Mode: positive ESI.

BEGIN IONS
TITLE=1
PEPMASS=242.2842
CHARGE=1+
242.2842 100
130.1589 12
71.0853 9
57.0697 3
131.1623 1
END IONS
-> The ion is C16H36N+. Class: Organonitrogen compounds. (p = 1.00). RT = 12.9 min.
Fragment ions: 242.2842 C16H36N+ (precursor) | 130.1589 C8H20N+ loss of C8H16 | 71.0853 C5H11+ loss of C11H25N | 57.0697 C4H9+ loss of C12H27N

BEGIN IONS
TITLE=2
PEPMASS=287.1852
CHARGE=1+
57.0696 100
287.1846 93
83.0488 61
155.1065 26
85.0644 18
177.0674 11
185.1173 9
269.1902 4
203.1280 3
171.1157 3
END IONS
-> The ion is C15H27O5+. (p = 0.93). RT = 13.1 min.
Fragment ions: 287.1846 C15H27O5+ (precursor) | 185.1173 C10H17O3+ loss of C5H10O2 | 155.1065 C9H15O2+ loss of C6H12O3 | 85.0644 C5H9O+ | 83.0488 C5H7O+ | 57.0696 C4H9+

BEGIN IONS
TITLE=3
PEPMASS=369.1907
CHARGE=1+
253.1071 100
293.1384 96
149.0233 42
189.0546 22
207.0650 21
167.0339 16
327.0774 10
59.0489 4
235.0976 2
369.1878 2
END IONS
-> Best ion formula, uncertain: C19H29O7+. (p = 0.84). RT = 13.1 min.
Fragment ions: 369.1878 C19H29O7+ (precursor) | 293.1384 C16H21O5+ loss of C3H8O2 | 253.1071 C13H17O5+ loss of C6H12O2 | 207.0650 C11H11O4+ loss of C8H18O3 | 189.0546 C11H9O3+ loss of C8H20O4 | 167.0339 C8H7O4+ | 149.0233 C8H5O3+ | 59.0489 C3H7O+

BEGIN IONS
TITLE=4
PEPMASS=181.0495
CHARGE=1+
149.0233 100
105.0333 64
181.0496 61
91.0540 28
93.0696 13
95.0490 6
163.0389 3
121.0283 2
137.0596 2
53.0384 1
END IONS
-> The ion is C9H9O4+. (p = 1.00). RT = 13.2 min.
Fragment ions: 181.0496 C9H9O4+ (precursor) | 149.0233 C8H5O3+ loss of CH4O | 105.0333 C7H5O+ loss of C2H4O3 | 95.0490 C6H7O+ loss of C3H2O3 | 93.0696 C7H9+ loss of C2O4 | 91.0540 C7H7+ loss of C2H2O4

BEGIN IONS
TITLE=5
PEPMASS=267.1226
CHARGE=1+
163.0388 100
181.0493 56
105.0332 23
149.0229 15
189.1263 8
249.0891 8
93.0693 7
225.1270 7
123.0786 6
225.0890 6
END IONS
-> Ion C14H19O5+, likely [M+H]+ of C14H18O5; structure open. (p = 0.96). RT = 13.2 min.
Fragment ions: 189.1263 C13H17O+ loss of CH2O4 | 181.0493 C9H9O4+ loss of C5H10O | 163.0388 C9H7O3+ loss of C5H12O2 | 149.0229 C8H5O3+ loss of C6H14O2 | 105.0332 C7H5O+ loss of C7H14O4 | 93.0693 C7H9+ loss of C7H10O5

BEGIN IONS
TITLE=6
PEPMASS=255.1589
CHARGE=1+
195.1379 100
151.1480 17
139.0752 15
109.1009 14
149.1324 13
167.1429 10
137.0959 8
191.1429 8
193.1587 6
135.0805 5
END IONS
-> The ion is C14H23O4+. (p = 0.99). RT = 13.4 min.
Fragment ions: 195.1379 C12H19O2+ loss of C2H4O2 | 193.1587 C13H21O+ loss of CH2O3 | 191.1429 C13H19O+ loss of CH2O2 + H2O | 167.1429 C11H19O+ loss of C3H4O3 | 151.1480 C11H19+ loss of C3H4O4 | 149.1324 C11H17+ loss of C3H6O4 | 139.0752 C8H11O2+ loss of C6H12O2 | 137.0959 C9H13O+ loss of C5H10O3 | 135.0805 C9H11O+ loss of C5H12O3 | 109.1009 C8H13+ loss of C6H10O4

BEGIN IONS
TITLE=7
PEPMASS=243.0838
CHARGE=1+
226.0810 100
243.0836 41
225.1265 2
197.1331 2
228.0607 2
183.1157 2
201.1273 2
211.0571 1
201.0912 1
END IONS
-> Ion C15H15OS+, likely [M+H]+ of C15H14OS; structure open. (p = 0.90). RT = 14.3 min.
Fragment ions: 243.0836 C15H15OS+ (precursor) | 226.0810 C15H14S+•
Possible structures for C15H14OS [M+H]+ (probability): 0.10 9,9-dimethylthioxanthene 10-oxide, CC1(C)c2ccccc2S(=O)c2ccccc21 | 0.07 2,7-dimethyl-9H-thioxanthene 10-oxide, Cc1ccc2c(c1)Cc1cc(C)ccc1S2=O | 0.04 2-ethyl-8-methyldibenzothiophene 5-oxide, CCc1ccc2c(c1)-c1cc(C)ccc1S2=O | 0.04 1,2-dimethyl-9H-thioxanthene 10-oxide, Cc1ccc2c(c1C)Cc1ccccc1S2=O | 0.75 something else

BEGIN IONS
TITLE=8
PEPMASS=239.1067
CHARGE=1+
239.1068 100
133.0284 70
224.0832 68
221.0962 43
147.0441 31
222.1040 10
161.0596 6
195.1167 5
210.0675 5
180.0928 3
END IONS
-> The ion is C16H15O2+. (p = 1.00). RT = 14.3 min.
Fragment ions: 239.1068 C16H15O2+ (precursor) | 224.0832 C15H12O2+• | 222.1040 C16H14O+• | 221.0962 C16H13O+ loss of H2O | 195.1167 C15H15+ loss of CO2 | 161.0596 C10H9O2+ loss of C6H6 | 147.0441 C9H7O2+ loss of C7H8 | 133.0284 C8H5O2+ loss of C8H10

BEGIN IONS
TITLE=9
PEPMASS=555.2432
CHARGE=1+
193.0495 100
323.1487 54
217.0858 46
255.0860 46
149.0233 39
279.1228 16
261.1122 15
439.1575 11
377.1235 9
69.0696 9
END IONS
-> Best ion formula, uncertain: C27H39O12+. (p = 0.61). RT = 14.4 min.
Fragment ions: 377.1235 C19H21O8+ loss of C8H18O4 | 323.1487 C17H23O6+ | 279.1228 C15H19O5+ | 261.1122 C15H17O4+ | 255.0860 C12H15O6+ | 217.0858 C13H13O3+ | 193.0495 C10H9O4+ | 149.0233 C8H5O3+ | 69.0696 C5H9+

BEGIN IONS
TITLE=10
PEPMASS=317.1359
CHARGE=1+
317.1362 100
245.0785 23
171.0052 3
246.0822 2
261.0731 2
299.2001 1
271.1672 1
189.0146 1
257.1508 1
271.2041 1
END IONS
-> Ion C16H22NaO5+, likely [M+Na]+ of C16H22O5; structure open. Class: Benzene and substituted derivatives. (p = 0.98). RT = 14.4 min.
Fragment ions: 317.1362 C16H22NaO5+ (precursor) | 261.0731 C12H14NaO5+ loss of C4H8 | 245.0785 C12H14NaO4+ loss of C4H8O

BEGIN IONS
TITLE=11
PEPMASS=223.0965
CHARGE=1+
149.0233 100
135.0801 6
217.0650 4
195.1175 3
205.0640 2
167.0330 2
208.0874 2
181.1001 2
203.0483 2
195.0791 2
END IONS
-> Ion C12H15O4+, likely [M+H]+ of C12H14O4; structure open. Class: Benzene and substituted derivatives. (p = 0.94). RT = 14.4 min.
Fragment ions: 149.0233 C8H5O3+ loss of C4H10O | 135.0801 C9H11O+ loss of C3H4O3
Possible structures for C12H14O4 [M+H]+ (probability): 0.28 Monobutyl phthalate, CCCCOC(=O)c1ccccc1C(=O)O | 0.21 Diethyl phthalate, CCOC(=O)c1ccccc1C(=O)OCC | 0.51 something else

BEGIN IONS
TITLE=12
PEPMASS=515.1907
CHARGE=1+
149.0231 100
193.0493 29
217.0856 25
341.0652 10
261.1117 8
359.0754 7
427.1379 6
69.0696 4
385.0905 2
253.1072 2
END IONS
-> Best ion formula, uncertain: C27H31O10+. (p = 0.57). RT = 15.0 min.
Fragment ions: 427.1379 C23H23O8+ loss of C4H8O2 | 359.0754 C18H15O8+ loss of C9H16O2 | 341.0652 C18H13O7+ loss of C9H18O3 | 261.1117 C15H17O4+ | 217.0856 C13H13O3+ | 193.0493 C10H9O4+ | 149.0231 C8H5O3+

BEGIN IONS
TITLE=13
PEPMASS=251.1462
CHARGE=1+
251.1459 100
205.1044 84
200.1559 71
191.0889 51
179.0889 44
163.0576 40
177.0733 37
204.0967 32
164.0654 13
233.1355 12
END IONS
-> Best ion formula, uncertain: C15H23OS+. (p = 0.87). RT = 15.1 min.
Fragment ions: 251.1459 C15H23OS+ (precursor) | 233.1355 C15H21S+ loss of H2O | 205.1044 C13H17S+ loss of C2H6O | 204.0967 C13H16S+• | 200.1559 C15H20+• | 191.0889 C12H15S+ loss of C3H8O | 179.0889 C11H15S+ loss of C4H8O | 177.0733 C11H13S+ loss of C4H10O | 164.0654 C10H12S+• | 163.0576 C10H11S+ loss of C5H12O

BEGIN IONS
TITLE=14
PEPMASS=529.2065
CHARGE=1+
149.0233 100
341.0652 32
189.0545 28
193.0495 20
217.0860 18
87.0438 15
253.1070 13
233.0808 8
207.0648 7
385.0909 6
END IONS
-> Best ion formula, uncertain: C28H33O10+. (p = 0.75). RT = 15.4 min.
Fragment ions: 385.0909 C20H17O8+ loss of C8H16O2 | 341.0652 C18H13O7+ loss of C10H20O3 | 253.1070 C13H17O5+ | 233.0808 C13H13O4+ | 217.0860 C13H13O3+ | 207.0648 C11H11O4+ | 193.0495 C10H9O4+ | 189.0545 C11H9O3+ | 149.0233 C8H5O3+ | 87.0438 C4H7O2+

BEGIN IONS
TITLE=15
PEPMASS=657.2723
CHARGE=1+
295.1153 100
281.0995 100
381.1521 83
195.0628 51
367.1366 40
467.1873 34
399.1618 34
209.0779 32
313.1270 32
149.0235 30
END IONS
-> Ion C29H46NaO15+, likely [M+Na]+ of C29H46O15; structure open. Class: Carboxylic acids and derivatives. (p = 0.94). RT = 15.6 min.
Fragment ions: 467.1873 C21H32NaO10+ loss of C8H14O5 | 399.1618 C17H28NaO9+ | 381.1521 C17H26NaO8+ | 367.1366 C16H24NaO8+ | 313.1270 C15H21O7+ | 295.1153 C13H20NaO6+ | 281.0995 C12H18NaO6+ | 209.0779 C9H14NaO4+ | 195.0628 C8H12NaO4+ | 149.0235 C8H5O3+
Possible structures for C29H46O15 [M+Na]+ (probability): 0.18 COC(=O)CC(C)OC(=O)CC(C)OC(=O)CC(C)OC(=O)CC(C)OC(=O)CC(C)OC(=O)CC(C)OC(=O)CC(C)O (in silico) | 0.82 something else

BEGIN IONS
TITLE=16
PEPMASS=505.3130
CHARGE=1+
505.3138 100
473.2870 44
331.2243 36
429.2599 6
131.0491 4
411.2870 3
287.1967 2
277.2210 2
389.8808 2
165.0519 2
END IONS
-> Ion C27H46NaO7+, likely [M+Na]+ of C27H46O7; structure open. (p = 0.93). RT = 15.6 min.
Fragment ions: 505.3138 C27H46NaO7+ (precursor) | 473.2870 C26H42NaO6+ loss of CH4O | 429.2599 C24H38NaO5+ loss of C3H8O2 | 411.2870 C25H40NaO3+ loss of C2H6O4 | 331.2243 C19H32NaO3+ loss of C8H14O4 | 165.0519 C7H10NaO3+ | 131.0491 C9H7O+
Possible structures for C27H46O7 [M+Na]+ (probability): 0.09 CC=CC(C)CCC(C)C1CC(O)CC(O)CC(C)=CC2OC(O)(CC(=O)O1)CC(OC)C2C | 0.04 COC(=O)CC1OC(C(C)=CC=CC(C)CC2(C)OC2C(C)C(OC)C(C)O)C(C)CC1OC | 0.87 something else

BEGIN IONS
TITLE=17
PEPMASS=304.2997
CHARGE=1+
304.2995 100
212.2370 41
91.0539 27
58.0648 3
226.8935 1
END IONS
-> The ion is C21H38N+. Class: Benzene and substituted derivatives. (p = 1.00). RT = 15.6 min.
Fragment ions: 304.2995 C21H38N+ (precursor) | 212.2370 C14H30N+ loss of C7H8 | 91.0539 C7H7+ | 58.0648 C3H8N+

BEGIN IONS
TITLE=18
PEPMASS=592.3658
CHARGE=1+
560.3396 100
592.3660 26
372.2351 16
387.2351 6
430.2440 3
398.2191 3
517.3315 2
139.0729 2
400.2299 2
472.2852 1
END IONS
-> No confident match or formula. RT = 15.7 min

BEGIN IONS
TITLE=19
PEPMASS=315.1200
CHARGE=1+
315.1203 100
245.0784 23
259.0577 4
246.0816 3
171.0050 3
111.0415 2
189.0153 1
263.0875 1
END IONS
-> Ion C16H20NaO5+, likely [M+Na]+ of C16H20O5; structure open. Class: Benzene and substituted derivatives. (p = 0.96). RT = 15.8 min.
Fragment ions: 315.1203 C16H20NaO5+ (precursor) | 259.0577 C12H12NaO5+ loss of C4H8 | 245.0784 C12H14NaO4+ loss of C4H6O | 111.0415 C4H8NaO2+
Possible structures for C16H20O5 [M+Na]+ (probability): 0.08 CCCCOC(=O)c1ccccc1C(=O)OCC1(C)CO1 (in silico) | 0.07 2-O-butanoyl 1-O-butyl benzene-1,2-dicarboxylate, CCCCOC(=O)c1ccccc1C(=O)OC(=O)CCC | 0.85 something else

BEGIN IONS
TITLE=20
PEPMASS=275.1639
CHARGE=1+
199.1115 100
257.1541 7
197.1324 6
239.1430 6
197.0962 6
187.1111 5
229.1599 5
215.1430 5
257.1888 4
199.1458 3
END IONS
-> Ion C17H23O3+, likely [M+H]+ of C17H22O3; structure open. (p = 0.90). RT = 15.9 min.
Fragment ions: 257.1541 C17H21O2+ loss of H2O | 239.1430 C17H19O+ loss of 2 H2O | 215.1430 C15H19O+ loss of C2H4O2 | 199.1115 C14H15O+ loss of C3H8O2 | 197.1324 C15H17+ loss of C2H6O3 | 197.0962 C14H13O+ loss of C3H10O2 | 187.1111 C13H15O+ loss of C4H8O2

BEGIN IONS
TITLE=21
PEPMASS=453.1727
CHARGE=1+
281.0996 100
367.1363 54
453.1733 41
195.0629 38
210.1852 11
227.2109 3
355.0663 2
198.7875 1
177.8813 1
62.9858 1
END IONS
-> Ion C20H30NaO10+, likely [M+Na]+ of C20H30O10; structure open. (p = 0.99). RT = 16.2 min.
Fragment ions: 453.1733 C20H30NaO10+ (precursor) | 367.1363 C16H24NaO8+ loss of C4H6O2 | 281.0996 C12H18NaO6+ loss of C8H12O4 | 195.0629 C8H12NaO4+
Possible structures for C20H30O10 [M+Na]+ (probability): 0.45 CC1CC(=O)OC(C)CC(=O)OC(C)CC(=O)OC(C)CC(=O)OC(C)CC(=O)O1 | 0.06 COCOC1C=CC(=O)OC(C)CC(=O)OC(C)C(OCOC)C=CC(=O)OC1C | 0.04 CCC1OC(=O)C(CC)OC(=O)C(CC)OC(=O)C(CC)OC(=O)C(CC)OC1=O | 0.45 something else

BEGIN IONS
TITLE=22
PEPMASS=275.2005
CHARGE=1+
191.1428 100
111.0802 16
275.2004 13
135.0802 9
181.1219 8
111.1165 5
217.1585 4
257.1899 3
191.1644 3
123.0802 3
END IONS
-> The ion is C18H27O2+. (p = 0.99). RT = 16.2 min.
Fragment ions: 275.2004 C18H27O2+ (precursor) | 191.1428 C13H19O+ loss of C5H8O | 181.1219 C11H17O2+ loss of C7H10 | 135.0802 C9H11O+ loss of C9H16O | 111.1165 C8H15+ loss of C10H12O2 | 111.0802 C7H11O+ loss of C11H16O

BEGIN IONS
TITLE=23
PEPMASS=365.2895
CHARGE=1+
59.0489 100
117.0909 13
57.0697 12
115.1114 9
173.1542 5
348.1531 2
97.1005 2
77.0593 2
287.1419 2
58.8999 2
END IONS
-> Ion C19H41O6+, likely [M+H]+ of C19H40O6; structure open. Class: Organooxygen compounds. (p = 0.96). RT = 16.5 min.
Fragment ions: 173.1542 C10H21O2+ loss of C9H20O4 | 117.0909 C6H13O2+ | 115.1114 C7H15O+ | 59.0489 C3H7O+ | 57.0697 C4H9+
Possible structures for C19H40O6 [M+H]+ (probability): 0.08 5,8,11,14-tetramethyl-4,7,10,13,16-pentaoxaicosan-2-ol, CCCCOCC(C)OCC(C)OCC(C)OCC(C)OCC(C)O | 0.06 CCCCOC(C)COC(C)COC(C)COC(C)COC(C)CO | 0.86 something else

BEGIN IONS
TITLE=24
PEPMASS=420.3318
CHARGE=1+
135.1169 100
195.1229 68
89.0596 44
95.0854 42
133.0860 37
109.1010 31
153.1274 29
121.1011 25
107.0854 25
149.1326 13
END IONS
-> Ion C22H46NO6+, likely [M+NH4]+ of C22H42O6; structure open. (p = 0.91). RT = 16.6 min.
Fragment ions: 195.1229 C8H19O5+ | 153.1274 C10H17O+ | 149.1326 C11H17+ | 135.1169 C10H15+ | 121.1011 C9H13+ | 109.1010 C8H13+ | 107.0854 C8H11+ | 95.0854 C7H11+

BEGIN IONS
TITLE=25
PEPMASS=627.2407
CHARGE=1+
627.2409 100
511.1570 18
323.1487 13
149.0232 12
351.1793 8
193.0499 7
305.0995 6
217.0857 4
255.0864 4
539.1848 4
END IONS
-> Ion C31H40NaO12+, likely [M+Na]+ of C31H40O12; structure open. (p = 0.93). RT = 16.8 min.
Fragment ions: 627.2409 C31H40NaO12+ (precursor) | 511.1570 C25H28NaO10+ loss of C6H12O2 | 351.1793 C19H27O6+ | 323.1487 C17H23O6+ | 305.0995 C14H18NaO6+ | 255.0864 C12H15O6+ | 217.0857 C13H13O3+ | 193.0499 C10H9O4+ | 149.0232 C8H5O3+

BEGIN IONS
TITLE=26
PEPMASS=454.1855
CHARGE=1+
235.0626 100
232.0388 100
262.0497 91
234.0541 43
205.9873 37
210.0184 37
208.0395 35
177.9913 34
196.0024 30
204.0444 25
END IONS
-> Unassigned. RT = 16.9 min

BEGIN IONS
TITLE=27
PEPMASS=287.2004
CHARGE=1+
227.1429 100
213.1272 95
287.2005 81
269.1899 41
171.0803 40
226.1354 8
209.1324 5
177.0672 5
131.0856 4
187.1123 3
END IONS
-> The ion is C19H27O2+. Class: Prenol lipids. (p = 1.00). RT = 17.0 min.
Fragment ions: 287.2005 C19H27O2+ (precursor) | 269.1899 C19H25O+ loss of H2O | 227.1429 C16H19O+ loss of C3H8O | 213.1272 C15H17O+ loss of C4H10O | 209.1324 C16H17+ loss of C3H10O2 | 171.0803 C12H11O+ loss of C7H16O | 131.0856 C10H11+ loss of C9H16O2

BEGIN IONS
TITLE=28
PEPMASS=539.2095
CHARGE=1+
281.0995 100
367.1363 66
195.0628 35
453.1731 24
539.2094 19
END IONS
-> The ion is C24H36NaO12+. (p = 1.00). RT = 17.1 min.
Fragment ions: 539.2094 C24H36NaO12+ (precursor) | 453.1731 C20H30NaO10+ loss of C4H6O2 | 367.1363 C16H24NaO8+ loss of C8H12O4 | 281.0995 C12H18NaO6+ | 195.0628 C8H12NaO4+

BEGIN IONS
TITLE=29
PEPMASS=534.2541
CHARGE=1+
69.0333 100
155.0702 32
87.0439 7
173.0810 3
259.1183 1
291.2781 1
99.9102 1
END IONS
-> Ion C24H40NO12+, likely [M+NH4]+ of C24H36O12; structure open. Class: Carboxylic acids and derivatives. (p = 0.85). RT = 17.1 min.
Fragment ions: 155.0702 C8H11O3+ | 87.0439 C4H7O2+ | 69.0333 C4H5O+
Possible structures for C24H36O12 [M+NH4]+ (probability): 0.41 CC1CC(=O)OC(C)CC(=O)OC(C)CC(=O)OC(C)CC(=O)OC(C)CC(=O)OC(C)CC(=O)O1 | 0.59 something else

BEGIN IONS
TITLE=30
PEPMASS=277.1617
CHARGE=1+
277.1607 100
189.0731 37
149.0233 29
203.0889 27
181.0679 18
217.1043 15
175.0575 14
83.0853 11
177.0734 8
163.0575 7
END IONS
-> The ion is C17H25OS+. (p = 0.91). RT = 17.2 min.
Fragment ions: 277.1607 C17H25OS+ (precursor) | 217.1043 C14H17S+ loss of C3H8O | 203.0889 C13H15S+ loss of C4H10O | 189.0731 C12H13S+ loss of C5H12O | 181.0679 C10H13OS+ loss of C7H12 | 177.0734 C11H13S+ loss of C6H12O | 175.0575 C11H11S+ loss of C6H14O | 163.0575 C10H11S+ loss of C7H14O | 83.0853 C6H11+ loss of C11H14OS

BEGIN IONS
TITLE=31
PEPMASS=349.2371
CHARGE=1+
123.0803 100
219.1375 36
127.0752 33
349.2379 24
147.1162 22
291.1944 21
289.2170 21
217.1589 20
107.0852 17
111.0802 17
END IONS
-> The ion is C21H33O4+. (p = 1.00). RT = 17.3 min.
Fragment ions: 349.2379 C21H33O4+ (precursor) | 291.1944 C18H27O3+ loss of C3H6O | 219.1375 C14H19O2+ loss of C7H14O2 | 217.1589 C15H21O+ loss of C6H12O3 | 147.1162 C11H15+ | 127.0752 C7H11O2+ | 123.0803 C8H11O+ | 111.0802 C7H11O+ | 107.0852 C8H11+

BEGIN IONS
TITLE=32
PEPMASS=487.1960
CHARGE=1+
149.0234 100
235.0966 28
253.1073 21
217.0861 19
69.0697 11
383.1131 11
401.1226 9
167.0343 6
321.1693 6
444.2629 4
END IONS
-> The ion is C26H31O9+. (p = 0.94). RT = 17.4 min.
Fragment ions: 401.1226 C21H21O8+ loss of C5H10O | 383.1131 C21H19O7+ loss of C5H12O2 | 321.1693 C18H25O5+ loss of C8H6O4 | 253.1073 C13H17O5+ | 235.0966 C13H15O4+ | 217.0861 C13H13O3+ | 167.0343 C8H7O4+ | 149.0234 C8H5O3+ | 69.0697 C5H9+

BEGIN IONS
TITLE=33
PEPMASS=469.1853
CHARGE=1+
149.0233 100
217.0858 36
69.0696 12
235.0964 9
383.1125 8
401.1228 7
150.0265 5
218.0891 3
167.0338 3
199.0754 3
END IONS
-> Best ion formula, uncertain: C26H29O8+. (p = 0.58). RT = 17.4 min.
Fragment ions: 401.1228 C21H21O8+ loss of C5H8 | 383.1125 C21H19O7+ loss of C5H10O | 235.0964 C13H15O4+ | 217.0858 C13H13O3+ | 149.0233 C8H5O3+ | 69.0696 C5H9+

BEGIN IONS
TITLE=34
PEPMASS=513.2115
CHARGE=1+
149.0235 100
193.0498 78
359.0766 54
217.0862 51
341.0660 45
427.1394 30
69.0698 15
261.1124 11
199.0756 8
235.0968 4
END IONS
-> Best ion formula, uncertain: C28H33O9+. (p = 0.56). RT = 17.4 min.
Fragment ions: 427.1394 C23H23O8+ loss of C5H10O | 359.0766 C18H15O8+ loss of C10H18O | 341.0660 C18H13O7+ loss of C10H20O2 | 261.1124 C15H17O4+ | 235.0968 C13H15O4+ | 217.0862 C13H13O3+ | 199.0756 C13H11O2+ | 193.0498 C10H9O4+ | 149.0235 C8H5O3+ | 69.0698 C5H9+

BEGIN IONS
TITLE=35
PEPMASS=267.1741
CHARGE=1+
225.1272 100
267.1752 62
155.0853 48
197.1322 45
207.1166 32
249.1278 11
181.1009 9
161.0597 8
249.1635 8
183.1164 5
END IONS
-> The ion is C19H23O+. (p = 1.00). RT = 17.7 min.
Fragment ions: 267.1752 C19H23O+ (precursor) | 249.1635 C19H21+ loss of H2O | 225.1272 C16H17O+ loss of C3H6 | 207.1166 C16H15+ loss of C3H8O | 197.1322 C15H17+ loss of C4H6O | 183.1164 C14H15+ loss of C5H8O | 181.1009 C14H13+ loss of C5H10O | 155.0853 C12H11+ loss of C7H12O

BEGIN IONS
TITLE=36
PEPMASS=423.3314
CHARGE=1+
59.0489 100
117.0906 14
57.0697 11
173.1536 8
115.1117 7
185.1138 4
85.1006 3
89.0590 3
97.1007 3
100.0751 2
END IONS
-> The ion is C22H47O7+. Class: Organooxygen compounds. (p = 0.99). RT = 17.8 min.
Fragment ions: 173.1536 C10H21O2+ | 117.0906 C6H13O2+ | 115.1117 C7H15O+ | 59.0489 C3H7O+ | 57.0697 C4H9+
Possible structures for C22H46O7 [M+H]+ (probability): 0.23 CCCCOCC(C)OCC(C)OCC(C)OCC(C)OCC(C)OCC(C)O | 0.06 CCCCOC(C)COC(C)COC(C)COC(C)COC(C)COC(C)CO | 0.05 CC(C)COC(C)COC(C)COC(C)COC(C)COC(C)COC(C)CO | 0.66 something else

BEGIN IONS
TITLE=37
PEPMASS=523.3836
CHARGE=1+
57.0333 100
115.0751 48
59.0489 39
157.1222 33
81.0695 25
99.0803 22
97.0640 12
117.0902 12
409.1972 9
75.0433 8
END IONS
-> Ion C27H55O9+, likely [M+H]+ of C27H54O9; structure open. Class: Organooxygen compounds. (p = 0.91). RT = 17.8 min.
Fragment ions: 157.1222 C9H17O2+ | 117.0902 C6H13O2+ | 115.0751 C6H11O2+ | 99.0803 C6H11O+ | 97.0640 C6H9O+ | 81.0695 C6H9+ | 75.0433 C3H7O2+ | 59.0489 C3H7O+ | 57.0333 C3H5O+
Possible structures (probability): 0.16 PPG (9), CC(O)COC(C)COC(C)COC(C)COC(C)COC(C)COC(C)COC(C)COC(C)CO as [M+H-H2O]+ | 0.14 C=CCOCC(C)OCC(C)OCC(C)OCC(C)OCC(C)OCC(C)OCC(C)OCC(C)O as [M+H]+ (in silico) | 0.03 C=CCOC(C)COC(C)COC(C)COC(C)COC(C)COC(C)COC(C)COC(C)CO as [M+H]+ (in silico) | 0.67 something else

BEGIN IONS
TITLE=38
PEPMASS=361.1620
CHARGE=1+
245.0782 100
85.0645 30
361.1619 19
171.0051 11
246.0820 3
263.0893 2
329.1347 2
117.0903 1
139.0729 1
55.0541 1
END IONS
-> Ion C18H26NaO6+, likely [M+Na]+ of C18H26O6; structure open. Class: Benzene and substituted derivatives. (p = 0.99). RT = 17.9 min.
Fragment ions: 361.1619 C18H26NaO6+ (precursor) | 245.0782 C12H14NaO4+ loss of C6H12O2 | 85.0645 C5H9O+

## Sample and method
Source given for the study: environmental samples
Mass spectrometer: Q Exactive
Preparation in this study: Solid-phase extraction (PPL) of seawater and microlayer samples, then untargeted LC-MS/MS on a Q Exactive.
Setting: seaspray mesocosm
Extract: solid-phase extraction (PPL)
Material: filter
Project: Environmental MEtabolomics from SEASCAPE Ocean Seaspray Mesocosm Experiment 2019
